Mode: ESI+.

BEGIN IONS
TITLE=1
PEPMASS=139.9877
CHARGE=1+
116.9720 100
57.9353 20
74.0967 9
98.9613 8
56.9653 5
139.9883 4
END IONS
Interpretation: Unassigned. It comes off at 263 s.

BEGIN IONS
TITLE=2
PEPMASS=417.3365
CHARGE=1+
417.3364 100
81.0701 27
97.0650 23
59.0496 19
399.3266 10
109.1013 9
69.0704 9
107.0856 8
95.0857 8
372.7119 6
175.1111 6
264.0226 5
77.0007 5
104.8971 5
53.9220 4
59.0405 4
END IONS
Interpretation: Composition C27H45O3+; not identified further. Confidence 0.99. It comes off at 388 s.
Fragment ions: m/z 59.0496 C3H7O+; m/z 69.0704 C5H9+; m/z 81.0701 C6H9+; m/z 95.0857 C7H11+; m/z 97.0650 C6H9O+; m/z 107.0856 C8H11+; m/z 109.1013 C8H13+; m/z 175.1111 C12H15O+; m/z 399.3266 C27H43O2+ loss of H2O; m/z 417.3364 C27H45O3+ (precursor)

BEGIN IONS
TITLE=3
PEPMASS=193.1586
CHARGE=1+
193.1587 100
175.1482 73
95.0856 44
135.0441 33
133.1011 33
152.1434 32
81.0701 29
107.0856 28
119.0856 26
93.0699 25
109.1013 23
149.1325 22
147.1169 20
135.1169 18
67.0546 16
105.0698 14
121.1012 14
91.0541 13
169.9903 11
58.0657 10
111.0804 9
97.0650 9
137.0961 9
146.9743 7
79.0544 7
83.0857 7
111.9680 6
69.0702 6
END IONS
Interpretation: Composition C13H21O+; not identified further. Possibly formed in the source. Confidence 1.00. It comes off at 279 s.
Fragment ions: m/z 67.0546 C5H7+; m/z 69.0702 C5H9+; m/z 79.0544 C6H7+; m/z 81.0701 C6H9+; m/z 83.0857 C6H11+; m/z 91.0541 C7H7+; m/z 93.0699 C7H9+; m/z 95.0856 C7H11+ loss of C6H10O; m/z 97.0650 C6H9O+ loss of C7H12; m/z 105.0698 C8H9+ loss of C5H12O; m/z 107.0856 C8H11+ loss of C5H10O; m/z 109.1013 C8H13+ loss of C5H8O; m/z 111.0804 C7H11O+ loss of C6H10; m/z 119.0856 C9H11+ loss of C4H10O; m/z 121.1012 C9H13+ loss of C4H8O; m/z 133.1011 C10H13+ loss of C3H8O; m/z 135.1169 C10H15+ loss of C3H6O; m/z 137.0961 C9H13O+ loss of C4H8; m/z 147.1169 C11H15+ loss of C2H6O; m/z 149.1325 C11H17+ loss of C2H4O; m/z 175.1482 C13H19+ loss of H2O; m/z 193.1587 C13H21O+ (precursor)

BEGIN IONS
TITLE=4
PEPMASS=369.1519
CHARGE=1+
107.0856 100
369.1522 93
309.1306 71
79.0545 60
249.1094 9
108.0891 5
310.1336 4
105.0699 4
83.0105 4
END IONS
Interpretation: Ion C16H26NaO8+, likely [M+Na]+ of C16H26O8; structure open. Confidence 0.97. It comes off at 270 s.
Structure candidates for C16H26O8 [M+Na]+, most likely first: 3,6,8-triacetyloxyoctyl acetate, CC(=O)OCCC(CCC(CCOC(C)=O)OC(C)=O)OC(C)=O (36%); [6-acetyloxy-2,5-bis(acetyloxymethyl)hexyl] acetate, CC(=O)OCC(CCC(COC(C)=O)COC(C)=O)COC(C)=O (7%); (3,5,6-triacetyloxy-2-methylheptyl) acetate, CC(=O)OCC(C)C(CC(OC(C)=O)C(C)OC(C)=O)OC(C)=O (6%); not listed (51%)
Fragment ions: m/z 79.0545 C6H7+; m/z 83.0105 C2H4NaO2+; m/z 105.0699 C8H9+; m/z 107.0856 C8H11+; m/z 249.1094 C12H18NaO4+; m/z 309.1306 C14H22NaO6+ loss of C2H4O2; m/z 369.1522 C16H26NaO8+ (precursor)

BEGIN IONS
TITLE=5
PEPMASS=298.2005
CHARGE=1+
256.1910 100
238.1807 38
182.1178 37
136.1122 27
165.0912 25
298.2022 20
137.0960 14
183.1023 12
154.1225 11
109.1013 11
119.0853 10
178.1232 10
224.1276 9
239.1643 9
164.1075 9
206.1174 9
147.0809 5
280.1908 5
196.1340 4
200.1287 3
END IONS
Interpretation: Ion formula probably C16H28NO4+. Confidence 0.81. It comes off at 285 s.
Fragment ions: m/z 109.1013 C8H13+; m/z 119.0853 C9H11+; m/z 136.1122 C9H14N+; m/z 137.0960 C9H13O+; m/z 147.0809 C10H11O+; m/z 154.1225 C9H16NO+; m/z 164.1075 C10H14NO+; m/z 165.0912 C10H13O2+; m/z 178.1232 C11H16NO+; m/z 182.1178 C10H16NO2+; m/z 183.1023 C10H15O3+; m/z 224.1276 C12H18NO3+ loss of C4H10O; m/z 238.1807 C14H24NO2+ loss of C2H4O2; m/z 239.1643 C14H23O3+ loss of C2H5NO; m/z 256.1910 C14H26NO3+ loss of C2H2O; m/z 280.1908 C16H26NO3+ loss of H2O; m/z 298.2022 C16H28NO4+ (precursor)

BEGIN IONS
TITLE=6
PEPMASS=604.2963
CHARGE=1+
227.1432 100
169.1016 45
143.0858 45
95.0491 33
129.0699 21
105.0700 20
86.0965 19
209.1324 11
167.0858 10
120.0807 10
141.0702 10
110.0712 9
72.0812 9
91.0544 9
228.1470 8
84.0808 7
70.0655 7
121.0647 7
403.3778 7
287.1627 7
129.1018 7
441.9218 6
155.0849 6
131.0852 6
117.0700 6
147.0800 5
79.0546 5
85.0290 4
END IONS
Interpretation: Ion C28H46NO13+, likely [M+NH4]+ of C28H42O13; structure open. Confidence 0.94. It comes off at 299 s.
Fragment ions: m/z 79.0546 C6H7+; m/z 85.0290 C4H5O2+; m/z 91.0544 C7H7+; m/z 95.0491 C6H7O+; m/z 105.0700 C8H9+; m/z 117.0700 C9H9+; m/z 121.0647 C8H9O+; m/z 129.0699 C10H9+; m/z 131.0852 C10H11+; m/z 141.0702 C11H9+; m/z 143.0858 C11H11+; m/z 147.0800 C10H11O+; m/z 155.0849 C12H11+; m/z 167.0858 C13H11+; m/z 169.1016 C13H13+; m/z 209.1324 C16H17+; m/z 227.1432 C16H19O+

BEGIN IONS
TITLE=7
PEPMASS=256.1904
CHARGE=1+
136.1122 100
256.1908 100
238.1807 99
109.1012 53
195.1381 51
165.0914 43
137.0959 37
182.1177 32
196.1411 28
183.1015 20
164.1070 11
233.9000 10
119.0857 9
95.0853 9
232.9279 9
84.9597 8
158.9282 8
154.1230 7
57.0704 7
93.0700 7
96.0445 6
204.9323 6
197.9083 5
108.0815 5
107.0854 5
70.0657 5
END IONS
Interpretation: Composition C14H26NO3+; not identified further. Confidence 0.99. It comes off at 289 s.
Fragment ions: m/z 57.0704 C4H9+; m/z 70.0657 C4H8N+; m/z 93.0700 C7H9+; m/z 95.0853 C7H11+; m/z 96.0445 C5H6NO+; m/z 107.0854 C8H11+; m/z 108.0815 C7H10N+; m/z 109.1012 C8H13+; m/z 119.0857 C9H11+; m/z 136.1122 C9H14N+; m/z 137.0959 C9H13O+; m/z 154.1230 C9H16NO+; m/z 182.1177 C10H16NO2+ loss of C4H10O; m/z 183.1015 C10H15O3+ loss of C4H11N; m/z 195.1381 C12H19O2+ loss of C2H7NO; m/z 238.1807 C14H24NO2+ loss of H2O; m/z 256.1908 C14H26NO3+ (precursor)

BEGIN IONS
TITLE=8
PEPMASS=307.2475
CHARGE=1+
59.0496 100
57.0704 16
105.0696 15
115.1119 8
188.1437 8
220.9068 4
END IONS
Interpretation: Ion C16H35O5+, likely [M+H]+ of C16H34O5; structure open. Class: Organooxygen compounds. Confidence 0.96. It comes off at 307 s.
Structure candidates for C16H34O5 [M+H]+, most likely first: CCCCOCC(C)OCC(C)OCC(C)OCC(C)O (30%); 3-[3-[3-(3-butoxypropoxy)propoxy]propoxy]propan-1-ol, CCCCOCCCOCCCOCCCOCCCO (24%); 2-[2-[2-(2-butoxypropoxy)propoxy]propoxy]propan-1-ol, CCCCOC(C)COC(C)COC(C)COC(C)CO (5%); not listed (41%)
Fragment ions: m/z 57.0704 C4H9+; m/z 59.0496 C3H7O+; m/z 105.0696 C8H9+; m/z 115.1119 C7H15O+

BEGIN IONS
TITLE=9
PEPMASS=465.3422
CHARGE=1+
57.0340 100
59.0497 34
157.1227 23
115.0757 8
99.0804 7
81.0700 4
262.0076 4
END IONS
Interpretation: Ion C24H49O8+, likely [M+H]+ of C24H48O8; structure open. Confidence 0.87. It comes off at 339 s.
Structure candidates, most likely first: C=CCOCC(C)OCC(C)OCC(C)OCC(C)OCC(C)OCC(C)OCC(C)O as [M+H]+ (in silico) (16%); PPG (8), CC(O)COC(C)COC(C)COC(C)COC(C)COC(C)COC(C)COC(C)CO as [M+H-H2O]+ (10%); not listed (74%)
Fragment ions: m/z 57.0340 C3H5O+; m/z 59.0497 C3H7O+; m/z 81.0700 C6H9+; m/z 99.0804 C6H11O+; m/z 115.0757 C6H11O2+; m/z 157.1227 C9H17O2+

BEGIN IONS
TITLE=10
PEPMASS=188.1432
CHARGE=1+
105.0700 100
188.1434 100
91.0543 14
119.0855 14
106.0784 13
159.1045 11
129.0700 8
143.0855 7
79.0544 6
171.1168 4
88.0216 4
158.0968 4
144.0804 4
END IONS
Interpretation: Composition C13H18N+; not identified further. Confidence 0.99. It comes off at 308 s.
Fragment ions: m/z 79.0544 C6H7+; m/z 91.0543 C7H7+ loss of C6H11N; m/z 105.0700 C8H9+ loss of C5H9N; m/z 106.0784 C8H10+•; m/z 119.0855 C9H11+ loss of C4H7N; m/z 129.0700 C10H9+ loss of C3H9N; m/z 143.0855 C11H11+ loss of C2H7N; m/z 144.0804 C10H10N+ loss of C3H8; m/z 158.0968 C11H12N+ loss of C2H6; m/z 159.1045 C11H13N+•; m/z 171.1168 C13H15+ loss of NH3; m/z 188.1434 C13H18N+ (precursor)

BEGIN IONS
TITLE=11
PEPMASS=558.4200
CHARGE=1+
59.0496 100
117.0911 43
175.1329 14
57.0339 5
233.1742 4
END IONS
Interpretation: Best structure, with high confidence: PPG (9), CC(O)COC(C)COC(C)COC(C)COC(C)COC(C)COC(C)COC(C)COC(C)CO (C27H56O10, [M+NH4]+). Confidence 0.97. It comes off at 297 s.
Structure candidates for C27H56O10 [M+NH4]+, most likely first: PPG (9), CC(O)COC(C)COC(C)COC(C)COC(C)COC(C)COC(C)COC(C)COC(C)CO (97%); not listed (3%)
Fragment ions: m/z 57.0339 C3H5O+; m/z 59.0496 C3H7O+; m/z 117.0911 C6H13O2+; m/z 175.1329 C9H19O3+

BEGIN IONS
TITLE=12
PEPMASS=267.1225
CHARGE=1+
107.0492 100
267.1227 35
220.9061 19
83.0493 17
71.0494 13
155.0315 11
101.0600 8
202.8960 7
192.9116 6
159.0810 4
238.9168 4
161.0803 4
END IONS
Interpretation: Composition C14H19O5+; not identified further. Confidence 0.93. It comes off at 318 s.
Fragment ions: m/z 71.0494 C4H7O+; m/z 83.0493 C5H7O+; m/z 101.0600 C5H9O2+; m/z 107.0492 C7H7O+; m/z 159.0810 C11H11O+; m/z 267.1227 C14H19O5+ (precursor)

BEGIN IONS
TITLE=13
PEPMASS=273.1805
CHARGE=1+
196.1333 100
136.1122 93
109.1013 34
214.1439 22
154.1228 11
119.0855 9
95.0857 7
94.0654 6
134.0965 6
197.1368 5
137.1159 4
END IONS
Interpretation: Ion C13H25N2O4+, likely [M+NH4]+ of C13H21NO4; structure open. Confidence 0.97. It comes off at 266 s.
Fragment ions: m/z 94.0654 C6H8N+; m/z 95.0857 C7H11+; m/z 109.1013 C8H13+; m/z 119.0855 C9H11+; m/z 134.0965 C9H12N+; m/z 136.1122 C9H14N+; m/z 154.1228 C9H16NO+; m/z 196.1333 C11H18NO2+ loss of C2H7NO2; m/z 214.1439 C11H20NO3+ loss of C2H5NO

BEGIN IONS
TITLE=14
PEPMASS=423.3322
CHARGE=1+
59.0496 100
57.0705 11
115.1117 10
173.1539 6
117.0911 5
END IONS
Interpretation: Composition C22H47O7+; not identified further. Confidence 0.99. It comes off at 358 s.
Structure candidates for C22H46O7 [M+H]+, most likely first: CCCCOCC(C)OCC(C)OCC(C)OCC(C)OCC(C)OCC(C)O (23%); CCCCOC(C)COC(C)COC(C)COC(C)COC(C)COC(C)CO (6%); CC(C)COC(C)COC(C)COC(C)COC(C)COC(C)COC(C)CO (5%); not listed (66%)
Fragment ions: m/z 57.0705 C4H9+; m/z 59.0496 C3H7O+; m/z 115.1117 C7H15O+; m/z 117.0911 C6H13O2+; m/z 173.1539 C10H21O2+

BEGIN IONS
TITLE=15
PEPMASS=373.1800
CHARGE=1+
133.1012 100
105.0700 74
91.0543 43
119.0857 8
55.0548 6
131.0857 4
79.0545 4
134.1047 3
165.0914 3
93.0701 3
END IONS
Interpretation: Precursor ion composition C25H25O3+; no structure assigned. It comes off at 291 s.
Fragment ions: m/z 55.0548 C4H7+; m/z 91.0543 C7H7+; m/z 105.0700 C8H9+; m/z 119.0857 C9H11+; m/z 131.0857 C10H11+; m/z 133.1012 C10H13+

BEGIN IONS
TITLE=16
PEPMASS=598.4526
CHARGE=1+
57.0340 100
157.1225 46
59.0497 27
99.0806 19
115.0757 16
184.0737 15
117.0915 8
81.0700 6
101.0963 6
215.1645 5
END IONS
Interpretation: Ion C30H64NO10+, likely [M+NH4]+ of C30H60O10; structure open. Class: Organooxygen compounds. Confidence 0.95. It comes off at 382 s.
Structure candidates for C30H60O10 [M+NH4]+, most likely first: C=CCOCC(C)OCC(C)OCC(C)OCC(C)OCC(C)OCC(C)OCC(C)OCC(C)OCC(C)O (in silico) (18%); C=CCOC(C)COC(C)COC(C)COC(C)COC(C)COC(C)COC(C)COC(C)COC(C)CO (in silico) (5%); not listed (77%)
Fragment ions: m/z 57.0340 C3H5O+; m/z 59.0497 C3H7O+; m/z 81.0700 C6H9+; m/z 99.0806 C6H11O+; m/z 101.0963 C6H13O+; m/z 115.0757 C6H11O2+; m/z 117.0915 C6H13O2+; m/z 157.1225 C9H17O2+; m/z 184.0737 C9H12O4+•; m/z 215.1645 C12H23O3+

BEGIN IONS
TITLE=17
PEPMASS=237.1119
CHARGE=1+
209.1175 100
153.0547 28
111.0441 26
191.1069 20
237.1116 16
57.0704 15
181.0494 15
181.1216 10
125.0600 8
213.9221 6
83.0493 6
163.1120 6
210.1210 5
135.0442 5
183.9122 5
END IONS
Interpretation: Composition C13H17O4+; not identified further. Confidence 0.99. It comes off at 360 s.
Fragment ions: m/z 57.0704 C4H9+; m/z 83.0493 C5H7O+; m/z 111.0441 C6H7O2+; m/z 125.0600 C7H9O2+; m/z 135.0442 C8H7O2+; m/z 153.0547 C8H9O3+ loss of C5H8O; m/z 163.1120 C11H15O+ loss of C2H2O3; m/z 181.0494 C9H9O4+ loss of C4H8; m/z 181.1216 C11H17O2+ loss of C2O2; m/z 191.1069 C12H15O2+ loss of CH2O2; m/z 209.1175 C12H17O3+ loss of CO; m/z 237.1116 C13H17O4+ (precursor)

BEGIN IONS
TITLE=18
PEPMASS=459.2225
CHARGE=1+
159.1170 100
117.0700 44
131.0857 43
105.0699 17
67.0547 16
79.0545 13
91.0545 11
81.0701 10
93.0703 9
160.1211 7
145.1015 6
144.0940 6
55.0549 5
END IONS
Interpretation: Ion formula probably C22H35O10+. Confidence 0.62. It comes off at 307 s.
Fragment ions: m/z 55.0549 C4H7+; m/z 67.0547 C5H7+; m/z 79.0545 C6H7+; m/z 81.0701 C6H9+; m/z 91.0545 C7H7+; m/z 93.0703 C7H9+; m/z 105.0699 C8H9+; m/z 117.0700 C9H9+; m/z 131.0857 C10H11+; m/z 145.1015 C11H13+; m/z 159.1170 C12H15+

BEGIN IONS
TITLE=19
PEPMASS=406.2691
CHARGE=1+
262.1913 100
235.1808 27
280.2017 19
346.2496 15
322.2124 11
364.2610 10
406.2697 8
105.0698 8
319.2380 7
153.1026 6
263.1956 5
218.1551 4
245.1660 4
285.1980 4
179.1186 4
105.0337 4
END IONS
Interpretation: Composition C22H36N3O4+; not identified further. Confidence 0.99. It comes off at 333 s.
Fragment ions: m/z 105.0698 C8H9+; m/z 153.1026 C8H13N2O+; m/z 235.1808 C14H23N2O+; m/z 262.1913 C15H24N3O+; m/z 280.2017 C15H26N3O2+; m/z 319.2380 C19H31N2O2+ loss of C3H5NO2; m/z 322.2124 C17H28N3O3+ loss of C5H8O; m/z 346.2496 C20H32N3O2+ loss of C2H4O2; m/z 406.2697 C22H36N3O4+ (precursor)

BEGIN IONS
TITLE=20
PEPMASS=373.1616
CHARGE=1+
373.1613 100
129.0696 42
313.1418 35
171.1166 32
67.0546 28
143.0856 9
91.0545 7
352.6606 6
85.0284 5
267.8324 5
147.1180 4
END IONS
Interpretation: Ion C19H26NaO6+, likely [M+Na]+ of C19H26O6; structure open. Confidence 0.96. It comes off at 343 s.
Fragment ions: m/z 67.0546 C5H7+; m/z 85.0284 C4H5O2+; m/z 91.0545 C7H7+; m/z 129.0696 C10H9+; m/z 143.0856 C11H11+; m/z 171.1166 C13H15+; m/z 313.1418 C17H22NaO4+ loss of C2H4O2; m/z 373.1613 C19H26NaO6+ (precursor)

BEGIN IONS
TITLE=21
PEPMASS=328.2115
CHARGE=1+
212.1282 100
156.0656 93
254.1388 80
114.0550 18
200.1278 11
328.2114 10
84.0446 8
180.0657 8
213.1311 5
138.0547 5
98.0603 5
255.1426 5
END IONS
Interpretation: Ion formula probably C17H30NO5+. Confidence 0.60. It comes off at 325 s.
Fragment ions: m/z 84.0446 C4H6NO+; m/z 98.0603 C5H8NO+; m/z 114.0550 C5H8NO2+; m/z 138.0547 C7H8NO2+; m/z 156.0656 C7H10NO3+; m/z 180.0657 C9H10NO3+; m/z 200.1278 C10H18NO3+; m/z 212.1282 C11H18NO3+; m/z 254.1388 C13H20NO4+ loss of C4H10O; m/z 328.2114 C17H30NO5+ (precursor)

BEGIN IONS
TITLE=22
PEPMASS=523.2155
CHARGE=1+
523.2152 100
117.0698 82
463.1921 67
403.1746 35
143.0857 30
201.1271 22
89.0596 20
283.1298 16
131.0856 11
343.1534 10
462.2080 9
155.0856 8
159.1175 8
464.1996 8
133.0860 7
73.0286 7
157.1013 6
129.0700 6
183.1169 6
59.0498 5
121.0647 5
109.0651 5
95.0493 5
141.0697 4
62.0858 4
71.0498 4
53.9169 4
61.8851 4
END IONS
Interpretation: Ion C24H36NaO11+, likely [M+Na]+ of C24H36O11; structure open. Confidence 0.93. It comes off at 284 s.
Fragment ions: m/z 59.0498 C3H7O+; m/z 71.0498 C4H7O+; m/z 73.0286 C3H5O2+; m/z 89.0596 C4H9O2+; m/z 95.0493 C6H7O+; m/z 109.0651 C7H9O+; m/z 117.0698 C9H9+; m/z 121.0647 C8H9O+; m/z 129.0700 C10H9+; m/z 131.0856 C10H11+; m/z 133.0860 C6H13O3+; m/z 141.0697 C11H9+; m/z 143.0857 C11H11+; m/z 155.0856 C12H11+; m/z 157.1013 C12H13+; m/z 159.1175 C12H15+; m/z 183.1169 C14H15+; m/z 201.1271 C14H17O+; m/z 283.1298 C16H20NaO3+; m/z 463.1921 C22H32NaO9+ loss of C2H4O2; m/z 523.2152 C24H36NaO11+ (precursor)

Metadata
Source: Mus musculus
Instrument: Q Exactive
Preparation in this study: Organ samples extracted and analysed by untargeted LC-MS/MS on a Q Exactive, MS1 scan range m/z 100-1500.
Sex: female
Material: brain
Title: ABX 3D Mouse Plates 22-28
